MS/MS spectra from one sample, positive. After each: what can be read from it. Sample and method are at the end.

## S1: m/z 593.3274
180.0997 -> 62
181.1018 -> 5
299.1339 -> 4 = C12H19N4O5+
300.1407 -> 4
301.1506 -> 100 = C12H21N4O5+
302.1547 -> 19
303.1653 -> 16 = C12H23N4O5+
466.2300 -> 12 = C26H32N3O5+
467.2363 -> 5
Interpretation: Ion C33H45N4O6+, likely [M+H]+ of C33H44N4O6; structure open. Class: Tetrapyrroles and derivatives. Estimated probability 0.95. RT = 426 s.
Chance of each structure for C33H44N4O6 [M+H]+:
Urobilinogen, CCC1=C(C)C(Cc2[nH]c(Cc3[nH]c(CC4NC(=O)C(C)=C4CC)c(C)c3CCC(=O)O)c(CCC(=O)O)c2C)NC1=O (45%)
not listed (55%)

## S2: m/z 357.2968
77.0382 -> 11 = C6H5+
79.0541 -> 16 = C6H7+
81.0692 -> 20 = C6H9+
83.0858 -> 14 = C6H11+
91.0536 -> 19 = C7H7+
93.0706 -> 61 = C7H9+
95.0854 -> 100 = C7H11+
97.0630 -> 10
97.0998 -> 16
98.0668 -> 10
107.0851 -> 66 = C8H11+
108.0904 -> 11
109.1003 -> 68 = C8H13+
110.1060 -> 7
111.1156 -> 17
121.1016 -> 69 = C9H13+
122.1036 -> 16
123.1158 -> 14 = C9H15+
135.1149 -> 99
136.1177 -> 9
139.1126 -> 8
141.1291 -> 7
149.1325 -> 39 = C11H17+
151.1470 -> 9 = C11H19+
191.1764 -> 11
247.2385 -> 21
265.2523 -> 31 = C18H33O+ (C3H8O3 lost)
339.2914 -> 14
Interpretation: Ion C21H41O4+, likely [M+H]+ of C21H40O4; structure open. Class: Glycerolipids. Estimated probability 0.95. RT = 498 s

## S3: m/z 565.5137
81.0672 -> 10
93.0698 -> 16 = C7H9+
95.0842 -> 29
97.0999 -> 30
101.0966 -> 11 = C6H13O+
107.0871 -> 22
109.1026 -> 19
111.0828 -> 11
121.1001 -> 39 = C9H13+
123.1148 -> 9
125.1344 -> 9
135.1170 -> 47 = C10H15+
137.1314 -> 19 = C10H17+
139.1103 -> 35
149.1291 -> 31
151.1473 -> 14 = C11H19+
153.1269 -> 15 = C10H17O+
159.1167 -> 10 = C12H15+
167.1411 -> 10
171.1124 -> 12
177.1626 -> 22 = C13H21+
181.1586 -> 12 = C12H21O+
191.1800 -> 21 = C14H23+
223.1477 -> 12
247.2383 -> 44
248.2421 -> 16
265.2508 -> 100 = C18H33O+
266.2516 -> 14
Interpretation: Ion formula C36H69O4+; adduct and structure open. Class: Fatty Acyls. Estimated probability 1.00. RT = 528 s

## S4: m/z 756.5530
116.0706 -> 4 = C5H10NO2+
133.0850 -> 9
159.1371 -> 5 = C9H19O2+
184.0715 -> 14
243.2049 -> 5
251.0240 -> 4
271.2012 -> 4
291.1897 -> 5
453.6634 -> 5
467.3578 -> 4
493.3945 -> 4
608.3749 -> 4
756.5464 -> 100 = C42H79NO8P+ precursor
Interpretation: Lipid: PC 34:3 (C42H78NO8P, [M+H]+). RT = 593 s

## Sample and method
Source: Mus musculus
Mass spectrometer: maXis
Preparation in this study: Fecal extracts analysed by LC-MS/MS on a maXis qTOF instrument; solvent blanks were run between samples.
Treatment: antibiotics (ampicillin, vancomycin, neomycin, metronidazole) and bile acid gavage
Time: before antibiotics
Method: maXis qTOF, LC-MS/MS
Material: feces
Data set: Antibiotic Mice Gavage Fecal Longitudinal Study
Tags: Bile Acids, Gavage Mice, Fecal Longitudinal
